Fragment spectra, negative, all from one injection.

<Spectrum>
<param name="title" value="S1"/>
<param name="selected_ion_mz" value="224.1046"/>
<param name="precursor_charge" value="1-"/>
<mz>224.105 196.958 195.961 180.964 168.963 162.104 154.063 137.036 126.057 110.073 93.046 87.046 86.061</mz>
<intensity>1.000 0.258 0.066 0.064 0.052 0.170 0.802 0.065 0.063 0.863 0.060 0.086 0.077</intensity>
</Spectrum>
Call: Level 3: related to the [M-H]- ion of N-Acetylhistidine, CC(=O)NC(Cc1c[nH]cn1)C(=O)O, with +C2H4 (+28.0313 Da). 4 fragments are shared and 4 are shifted. So [M-H]- of C10H15N3O3. The formula is firmer than the structure. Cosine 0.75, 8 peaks. Observed at 86 s. CE 30.
Assigned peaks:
  224.105 precursor
  162.104 C9H12N3- (CH2O3 lost)
  154.063 C6H8N3O2- (C4H6O lost)
  137.036 C6H5N2O2- (C4H9NO lost)
  126.057 C6H8NO2- (C4H6N2O lost)
  110.073 C5H8N3-
  93.046 C5H5N2-
  87.046 C4H7O2-
  86.061 C4H8NO-

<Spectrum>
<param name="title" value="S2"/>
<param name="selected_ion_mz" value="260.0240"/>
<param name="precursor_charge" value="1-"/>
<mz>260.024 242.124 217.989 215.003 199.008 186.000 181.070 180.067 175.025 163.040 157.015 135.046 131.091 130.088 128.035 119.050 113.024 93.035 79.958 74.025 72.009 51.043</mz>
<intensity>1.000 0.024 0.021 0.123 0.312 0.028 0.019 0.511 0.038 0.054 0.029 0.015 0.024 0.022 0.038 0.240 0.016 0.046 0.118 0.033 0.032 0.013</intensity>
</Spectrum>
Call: The ion is C9H10NO6S-. Likely class: Carboxylic acids and derivatives. Estimated probability 1.00. Observed at 86 s. CE 30.
Assigned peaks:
  260.024 precursor
  215.003 C8H7O5S- (CH3NO lost)
  199.008 C8H7O4S- (CH3NO2 lost)
  180.067 C9H10NO3- (SO3 lost)
  175.025 C6H7O6- (C3H3NS lost)
  163.040 C9H7O3- (H3NO3S lost)
  157.015 C6H5O5-
  128.035 C5H6NO3-
  119.050 C8H7O-
  93.035 C6H5O-
  74.025 C2H4NO2-
  72.009 C2H2NO2-

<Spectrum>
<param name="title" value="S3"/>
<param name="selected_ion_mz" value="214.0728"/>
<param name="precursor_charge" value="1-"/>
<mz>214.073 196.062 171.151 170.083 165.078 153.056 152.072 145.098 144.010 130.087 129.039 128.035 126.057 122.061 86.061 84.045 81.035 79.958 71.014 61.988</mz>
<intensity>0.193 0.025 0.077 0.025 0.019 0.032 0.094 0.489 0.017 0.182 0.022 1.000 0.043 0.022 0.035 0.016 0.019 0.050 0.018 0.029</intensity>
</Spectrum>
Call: Likely formula C9H13NO5 ([M-H]-, ion C9H12NO5-). Estimated probability 0.96. Observed at 97 s. CE 30.
Assigned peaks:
  214.073 precursor
  152.072 C8H10NO2- (CH2O3 lost)
  130.087 C6H12NO2- (C3O3 lost)
  128.035 C5H6NO3- (C4H6O2 lost)
  126.057 C6H8NO2- (C3H4O3 lost)

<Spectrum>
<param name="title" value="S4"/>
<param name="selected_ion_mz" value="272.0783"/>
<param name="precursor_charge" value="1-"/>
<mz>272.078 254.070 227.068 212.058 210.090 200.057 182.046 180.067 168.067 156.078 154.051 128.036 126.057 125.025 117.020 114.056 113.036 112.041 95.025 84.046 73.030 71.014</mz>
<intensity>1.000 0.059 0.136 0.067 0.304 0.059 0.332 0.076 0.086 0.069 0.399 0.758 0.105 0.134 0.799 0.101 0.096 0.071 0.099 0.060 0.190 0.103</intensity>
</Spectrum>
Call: The ion is C11H14NO7-. Estimated probability 0.90. Observed at 84 s. CE 30.
Assigned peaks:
  272.078 precursor
  182.046 C8H8NO4- (C3H6O3 lost)
  180.067 C9H10NO3- (C2H4O4 lost)
  168.067 C8H10NO3-
  154.051 C7H8NO3-
  128.036 C5H6NO3-
  126.057 C6H8NO2-
  125.025 C6H5O3-
  117.020 C4H5O4-
  114.056 C5H8NO2-
  112.041 C5H6NO2-
  84.046 C4H6NO-
  73.030 C3H5O2-
  71.014 C3H3O2-

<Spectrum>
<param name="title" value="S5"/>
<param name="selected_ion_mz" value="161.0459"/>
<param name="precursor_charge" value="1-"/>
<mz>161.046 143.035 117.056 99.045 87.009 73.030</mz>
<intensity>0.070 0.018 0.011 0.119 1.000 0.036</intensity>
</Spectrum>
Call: The ion is C6H9O5-. Estimated probability 1.00. Observed at 84 s. CE 30.
Assigned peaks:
  161.046 precursor
  99.045 C5H7O2- (CH2O3 lost)
  87.009 C3H3O3- (C3H6O2 lost)

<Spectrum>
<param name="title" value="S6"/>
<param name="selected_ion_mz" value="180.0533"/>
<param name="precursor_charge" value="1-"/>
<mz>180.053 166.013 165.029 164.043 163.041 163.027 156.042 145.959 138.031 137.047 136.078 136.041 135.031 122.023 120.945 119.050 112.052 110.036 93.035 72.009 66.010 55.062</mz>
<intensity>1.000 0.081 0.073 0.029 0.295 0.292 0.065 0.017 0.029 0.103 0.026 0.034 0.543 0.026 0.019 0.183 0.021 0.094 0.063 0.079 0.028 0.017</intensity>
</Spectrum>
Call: Likely formula C6H7N5O2 ([M-H]-, ion C6H6N5O2-). Likely class: Imidazopyrimidines. Estimated probability 0.96. Observed at 97 s. CE 30.
Structure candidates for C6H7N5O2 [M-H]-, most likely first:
  0.22 2-imino-7-methyl-3H-purine-6,8-diol, Cn1c(=O)[nH]c2[nH]c(N)nc(=O)c21
  0.19 2-amino-9-methyl-1,7-dihydropurine-6,8-dione, Cn1c(=O)[nH]c2c(=O)[nH]c(N)nc21
  0.08 2-amino-3-methyl-7,9-dihydropurine-6,8-dione, Cn1c(N)nc(=O)c2[nH]c(=O)[nH]c21
  0.08 Cn1c(=O)[nH]c2c(N)[nH]c(=O)nc21
  0.04 2-amino-4a,5,7,8-tetrahydropteridine-4,6-dione, NC1=NC(=O)C2NC(=O)CNC2=N1
  0.39 none of these
Assigned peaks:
  180.053 precursor
  138.031 C5H4N3O2- (CH2N2 lost)
  137.047 C5H5N4O- (HNCO lost)
  135.031 C5H3N4O- (CH3NO lost)
  110.036 C4H4N3O- (C2H2N2O lost)
  72.009 C2H2NO2-

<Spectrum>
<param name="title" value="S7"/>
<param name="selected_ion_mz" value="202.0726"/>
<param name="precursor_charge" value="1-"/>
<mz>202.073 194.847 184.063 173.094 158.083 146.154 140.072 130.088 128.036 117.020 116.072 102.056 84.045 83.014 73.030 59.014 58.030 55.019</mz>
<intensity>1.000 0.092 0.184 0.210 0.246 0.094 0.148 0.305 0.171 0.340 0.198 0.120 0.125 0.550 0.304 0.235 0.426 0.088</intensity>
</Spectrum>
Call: The ion is C8H12NO5-. Estimated probability 1.00. Observed at 86 s. CE 30.
Assigned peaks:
  202.073 precursor
  158.083 C7H12NO3- (CO2 lost)
  140.072 C7H10NO2- (CH2O3 lost)
  130.088 C6H12NO2- (C2O3 lost)
  128.036 C5H6NO3- (C3H6O2 lost)
  117.020 C4H5O4- (C4H7NO lost)
  116.072 C5H10NO2- (C3H2O3 lost)
  102.056 C4H8NO2-
  84.045 C4H6NO-
  83.014 C4H3O2-
  73.030 C3H5O2-
  59.014 C2H3O2-
  58.030 C2H4NO-
  55.019 C3H3O-

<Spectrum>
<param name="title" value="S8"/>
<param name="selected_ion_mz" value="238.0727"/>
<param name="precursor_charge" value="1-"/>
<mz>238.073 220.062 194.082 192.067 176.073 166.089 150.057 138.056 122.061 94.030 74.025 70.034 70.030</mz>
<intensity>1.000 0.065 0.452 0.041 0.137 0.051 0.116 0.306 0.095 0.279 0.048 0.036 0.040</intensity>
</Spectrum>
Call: The ion is C11H12NO5-. Estimated probability 1.00. Observed at 84 s. CE 30.
Assigned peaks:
  238.073 precursor
  220.062 C11H10NO4- (H2O lost)
  194.082 C10H12NO3- (CO2 lost)
  192.067 C10H10NO3- (CH2O2 lost)
  176.073 C10H10NO2- (CH2O3 lost)
  150.057 C8H8NO2- (C3H4O3 lost)
  138.056 C7H8NO2-
  122.061 C7H8NO-
  94.030 C5H4NO-
  74.025 C2H4NO2-
  70.030 C3H4NO-

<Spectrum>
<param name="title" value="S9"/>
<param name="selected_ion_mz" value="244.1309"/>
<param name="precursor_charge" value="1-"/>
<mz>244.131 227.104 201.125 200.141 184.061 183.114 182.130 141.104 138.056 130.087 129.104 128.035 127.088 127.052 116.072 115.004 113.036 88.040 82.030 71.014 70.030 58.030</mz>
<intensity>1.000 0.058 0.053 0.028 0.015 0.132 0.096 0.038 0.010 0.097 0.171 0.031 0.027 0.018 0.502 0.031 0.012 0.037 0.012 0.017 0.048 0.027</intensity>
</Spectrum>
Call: The ion is C10H18N3O4-. Likely class: Carboxylic acids and derivatives. Estimated probability 1.00. Observed at 86 s. CE 30.
Assigned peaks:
  244.131 precursor
  227.104 C10H15N2O4- (NH3 lost)
  201.125 C9H17N2O3- (HNCO lost)
  200.141 C9H18N3O2- (CO2 lost)
  183.114 C9H15N2O2- (CH3NO2 lost)
  182.130 C9H16N3O- (CH2O3 lost)
  141.104 C7H13N2O-
  130.087 C6H12NO2-
  129.104 C6H13N2O-
  128.035 C5H6NO3-
  127.088 C6H11N2O-
  116.072 C5H10NO2-
  115.004 C4H3O4-
  88.040 C3H6NO2-
  70.030 C3H4NO-
  58.030 C2H4NO-

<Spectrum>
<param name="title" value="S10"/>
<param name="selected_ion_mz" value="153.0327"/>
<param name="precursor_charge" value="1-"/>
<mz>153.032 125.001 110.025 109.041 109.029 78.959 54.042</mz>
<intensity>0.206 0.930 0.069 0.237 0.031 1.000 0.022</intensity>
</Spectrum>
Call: Likely formula C4H11O4P ([M-H]-, ion C4H10O4P-). Estimated probability 0.91. Observed at 97 s. CE 30.
Structure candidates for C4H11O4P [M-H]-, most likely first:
  0.19 Diethyl hydrogen phosphate, CCOP(=O)(O)OCC
  0.81 none of these
Assigned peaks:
  153.032 precursor
  125.001 C2H6O4P- (C2H4 lost)
  78.959 O3P- (C4H10O lost)

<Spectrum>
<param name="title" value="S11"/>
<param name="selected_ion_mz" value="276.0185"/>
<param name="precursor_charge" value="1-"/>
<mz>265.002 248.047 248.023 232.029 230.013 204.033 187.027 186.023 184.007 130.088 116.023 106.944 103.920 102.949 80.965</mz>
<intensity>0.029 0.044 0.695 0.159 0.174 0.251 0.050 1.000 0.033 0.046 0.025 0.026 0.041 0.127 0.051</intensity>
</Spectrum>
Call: Best ion formula, uncertain: C9H10NO7S-. Estimated probability 0.67. Observed at 94 s. CE 30.
Assigned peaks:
  248.023 C8H10NO6S- (CO lost)
  232.029 C8H10NO5S- (CO2 lost)
  230.013 C8H8NO5S- (CH2O2 lost)
  204.033 C7H10NO4S- (C2O3 lost)
  186.023 C7H8NO3S- (C2H2O4 lost)
  80.965 HO3S-

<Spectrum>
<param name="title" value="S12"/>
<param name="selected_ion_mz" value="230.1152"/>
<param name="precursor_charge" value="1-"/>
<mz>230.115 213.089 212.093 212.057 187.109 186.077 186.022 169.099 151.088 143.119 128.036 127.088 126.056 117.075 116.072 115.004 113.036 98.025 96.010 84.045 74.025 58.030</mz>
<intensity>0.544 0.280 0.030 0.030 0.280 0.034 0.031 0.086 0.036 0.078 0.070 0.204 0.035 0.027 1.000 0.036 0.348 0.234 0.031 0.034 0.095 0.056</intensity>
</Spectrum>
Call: Likely formula C9H17N3O4 ([M-H]-, ion C9H16N3O4-). Likely class: Carboxylic acids and derivatives. Estimated probability 0.99. Observed at 85 s. CE 30.
Structure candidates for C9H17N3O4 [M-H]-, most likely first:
  0.44 Asn-Val, CC(C)C(NC(=O)C(N)CC(N)=O)C(=O)O
  0.56 none of these
Assigned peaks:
  230.115 precursor
  213.089 C9H13N2O4- (NH3 lost)
  187.109 C8H15N2O3- (HNCO lost)
  169.099 C8H13N2O2- (CH3NO2 lost)
  143.119 C7H15N2O- (C2HNO3 lost)
  128.036 C5H6NO3-
  127.088 C6H11N2O-
  116.072 C5H10NO2-
  113.036 C4H5N2O2-
  98.025 C4H4NO2-
  74.025 C2H4NO2-
  58.030 C2H4NO-

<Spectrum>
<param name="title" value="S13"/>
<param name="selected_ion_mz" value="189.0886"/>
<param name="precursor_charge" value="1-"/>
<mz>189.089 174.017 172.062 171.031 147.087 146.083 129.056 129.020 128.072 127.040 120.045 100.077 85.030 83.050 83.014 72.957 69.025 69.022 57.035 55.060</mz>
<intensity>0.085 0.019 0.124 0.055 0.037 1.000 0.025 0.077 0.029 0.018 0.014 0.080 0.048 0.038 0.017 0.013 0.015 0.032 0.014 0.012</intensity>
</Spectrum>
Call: Likely formula C7H14N2O4 ([M-H]-, ion C7H13N2O4-). Likely class: Carboxylic acids and derivatives. Estimated probability 0.97. Observed at 90 s. CE 30.
Assigned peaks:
  189.089 precursor
  172.062 C7H10NO4- (NH3 lost)
  146.083 C6H12NO3- (HNCO lost)
  129.020 C5H5O4- (C2H8N2 lost)
  100.077 C5H10NO- (C2H3NO3 lost)
  85.030 C4H5O2-

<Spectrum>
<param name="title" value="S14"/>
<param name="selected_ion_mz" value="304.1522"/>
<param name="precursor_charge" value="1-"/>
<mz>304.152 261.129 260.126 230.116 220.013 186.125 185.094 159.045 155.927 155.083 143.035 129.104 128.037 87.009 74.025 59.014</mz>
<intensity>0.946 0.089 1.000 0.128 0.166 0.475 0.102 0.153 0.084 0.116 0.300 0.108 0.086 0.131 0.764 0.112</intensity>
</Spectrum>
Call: The ion is C12H22N3O6-. Likely class: Carboxylic acids and derivatives. Estimated probability 1.00. Observed at 85 s. CE 30.
Assigned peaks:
  304.152 precursor
  260.126 C10H18N3O5- (C2H4O lost)
  186.125 C8H16N3O2-
  159.045 C10H7O2-
  155.083 C7H11N2O2-
  143.035 C6H7O4-
  129.104 C6H13N2O-
  87.009 C3H3O3-
  74.025 C2H4NO2-
  59.014 C2H3O2-

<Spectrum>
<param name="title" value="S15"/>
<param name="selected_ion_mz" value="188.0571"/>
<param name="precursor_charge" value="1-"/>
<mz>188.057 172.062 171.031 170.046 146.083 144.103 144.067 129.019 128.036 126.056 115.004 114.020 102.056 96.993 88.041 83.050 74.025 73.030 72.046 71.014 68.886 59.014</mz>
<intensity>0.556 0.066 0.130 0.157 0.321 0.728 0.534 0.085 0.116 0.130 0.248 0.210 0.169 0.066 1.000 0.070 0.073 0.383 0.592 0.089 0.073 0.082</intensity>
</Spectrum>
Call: The ion is C7H10NO5-. Likely class: Carboxylic acids and derivatives. Estimated probability 1.00. Observed at 94 s. CE 30.
Assigned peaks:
  188.057 precursor
  170.046 C7H8NO4- (H2O lost)
  144.067 C6H10NO3- (CO2 lost)
  129.019 C5H5O4- (C2H5NO lost)
  128.036 C5H6NO3- (C2H4O2 lost)
  126.056 C6H8NO2- (CH2O3 lost)
  115.004 C4H3O4- (C3H7NO lost)
  114.020 C4H4NO3- (C3H6O2 lost)
  102.056 C4H8NO2- (C3H2O3 lost)
  96.993 C4HO3- (C3H9NO2 lost)
  88.041 C3H6NO2-
  83.050 C5H7O-
  74.025 C2H4NO2-
  73.030 C3H5O2-
  72.046 C3H6NO-
  71.014 C3H3O2-
  59.014 C2H3O2-

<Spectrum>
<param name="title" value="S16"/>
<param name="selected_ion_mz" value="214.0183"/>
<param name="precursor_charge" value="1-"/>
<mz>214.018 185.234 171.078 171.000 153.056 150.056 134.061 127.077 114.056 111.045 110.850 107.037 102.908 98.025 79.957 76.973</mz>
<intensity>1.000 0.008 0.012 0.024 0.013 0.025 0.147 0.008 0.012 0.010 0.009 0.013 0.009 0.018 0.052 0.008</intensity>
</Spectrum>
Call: Likely formula C8H9NO4S ([M-H]-, ion C8H8NO4S-). Estimated probability 0.94. Observed at 83 s. CE 30.
Structure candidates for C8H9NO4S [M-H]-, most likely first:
  0.46 4-acetamidobenzenesulfonic acid, CC(=O)Nc1ccc(S(=O)(=O)O)cc1
  0.10 5-acetyl-2-aminobenzenesulfonic acid, CC(=O)c1ccc(N)c(S(=O)(=O)O)c1
  0.07 (4-acetylphenyl)sulfamic acid, CC(=O)c1ccc(NS(=O)(=O)O)cc1
  0.04 3-acetyl-4-aminobenzenesulfonic acid, CC(=O)c1cc(S(=O)(=O)O)ccc1N
  0.04 4-acetyl-2-aminobenzenesulfonic acid, CC(=O)c1ccc(S(=O)(=O)O)c(N)c1
  0.29 none of these
Assigned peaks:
  214.018 precursor
  171.000 C6H5NO3S-•
  150.056 C8H8NO2- (O2S lost)
  134.061 C8H8NO- (SO3 lost)
  114.056 C5H8NO2- (C3O2S lost)
  111.045 C6H7O2-
  98.025 C4H4NO2-

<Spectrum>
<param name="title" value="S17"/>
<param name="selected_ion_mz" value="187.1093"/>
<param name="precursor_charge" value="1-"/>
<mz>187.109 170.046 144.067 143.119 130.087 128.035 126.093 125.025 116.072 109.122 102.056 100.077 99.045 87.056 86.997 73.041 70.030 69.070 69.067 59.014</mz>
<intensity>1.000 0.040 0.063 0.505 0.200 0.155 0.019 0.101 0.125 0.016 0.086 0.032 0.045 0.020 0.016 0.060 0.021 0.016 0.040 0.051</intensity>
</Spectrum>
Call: Likely formula C8H16N2O3 ([M-H]-, ion C8H15N2O3-). Estimated probability 0.99. Observed at 85 s. CE 30.
Structure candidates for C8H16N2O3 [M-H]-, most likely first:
  0.29 Gly-Leu, CC(C)CC(NC(=O)CN)C(=O)O
  0.11 Gly-Ile, CCC(C)C(NC(=O)CN)C(=O)O
  0.04 Ala-Val, CC(N)C(=O)NC(C(=O)O)C(C)C
  0.56 none of these
Assigned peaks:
  187.109 precursor
  144.067 C6H10NO3- (C2H5N lost)
  143.119 C7H15N2O- (CO2 lost)
  130.087 C6H12NO2- (C2H3NO lost)
  128.035 C5H6NO3- (C3H9N lost)
  116.072 C5H10NO2- (C3H5NO lost)
  102.056 C4H8NO2- (C4H7NO lost)
  100.077 C5H10NO- (C3H5NO2 lost)
  99.045 C5H7O2- (C3H8N2O lost)
  73.041 C2H5N2O-
  70.030 C3H4NO-
  59.014 C2H3O2-

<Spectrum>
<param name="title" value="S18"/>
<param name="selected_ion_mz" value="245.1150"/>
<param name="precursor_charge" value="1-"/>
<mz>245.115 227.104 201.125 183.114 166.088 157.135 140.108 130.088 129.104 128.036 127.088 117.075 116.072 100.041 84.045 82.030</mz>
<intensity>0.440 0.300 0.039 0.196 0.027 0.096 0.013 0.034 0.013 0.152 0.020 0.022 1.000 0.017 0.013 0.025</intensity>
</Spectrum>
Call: Formula C10H18N2O5, ion [M-H]-. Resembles Val-Glu (C(N)(C(=O)NC(CCC(=O)O)C(=O)O)C(C)C) but not peak for peak; possibly an isomer. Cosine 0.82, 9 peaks. Observed at 96 s. CE 30.
Assigned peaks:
  245.115 precursor
  227.104 C10H15N2O4- (H2O lost)
  201.125 C9H17N2O3- (CO2 lost)
  183.114 C9H15N2O2- (CH2O3 lost)
  157.135 C8H17N2O- (C2O4 lost)
  128.036 C5H6NO3-
  116.072 C5H10NO2-
  100.041 C4H6NO2-
  84.045 C4H6NO-

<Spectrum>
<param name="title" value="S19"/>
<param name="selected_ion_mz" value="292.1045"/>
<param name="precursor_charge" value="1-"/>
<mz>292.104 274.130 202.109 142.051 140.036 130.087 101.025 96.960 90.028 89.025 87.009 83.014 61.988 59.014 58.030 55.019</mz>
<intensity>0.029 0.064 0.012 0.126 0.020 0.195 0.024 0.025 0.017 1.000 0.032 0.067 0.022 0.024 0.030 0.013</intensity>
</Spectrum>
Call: Likely formula C11H19NO8 ([M-H]-, ion C11H18NO8-). Likely class: Organooxygen compounds. Estimated probability 0.98. Observed at 93 s. CE 30.
Structure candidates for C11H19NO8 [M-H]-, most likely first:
  0.75 N-Acetylmuramic acid, CC(=O)NC(C=O)C(OC(C)C(=O)O)C(O)C(O)CO
  0.03 CC(=O)OC1OC(CO)C(O)C(OC(C)C(=O)O)C1N
  0.22 none of these
Assigned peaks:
  292.104 precursor
  142.051 C6H8NO3-
  130.087 C6H12NO2-
  89.025 C3H5O3-
  83.014 C4H3O2-

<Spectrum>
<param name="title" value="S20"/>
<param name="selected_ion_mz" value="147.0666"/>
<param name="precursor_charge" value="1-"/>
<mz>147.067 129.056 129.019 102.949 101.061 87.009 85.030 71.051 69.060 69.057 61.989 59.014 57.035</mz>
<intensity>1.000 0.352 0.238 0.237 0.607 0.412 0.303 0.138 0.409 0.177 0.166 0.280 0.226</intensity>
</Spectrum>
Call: The ion is C6H11O4-. Estimated probability 1.00. Observed at 92 s. CE 30.
Assigned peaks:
  147.067 precursor
  129.056 C6H9O3- (H2O lost)
  101.061 C5H9O2- (CH2O2 lost)
  87.009 C3H3O3- (C3H8O lost)
  85.030 C4H5O2- (C2H6O2 lost)
  71.051 C4H7O- (C2H4O3 lost)
  59.014 C2H3O2- (C4H8O2 lost)
  57.035 C3H5O- (C3H6O3 lost)

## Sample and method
Mass spectrometer: Thermo Scientific Q Exactive Plus
MassIVE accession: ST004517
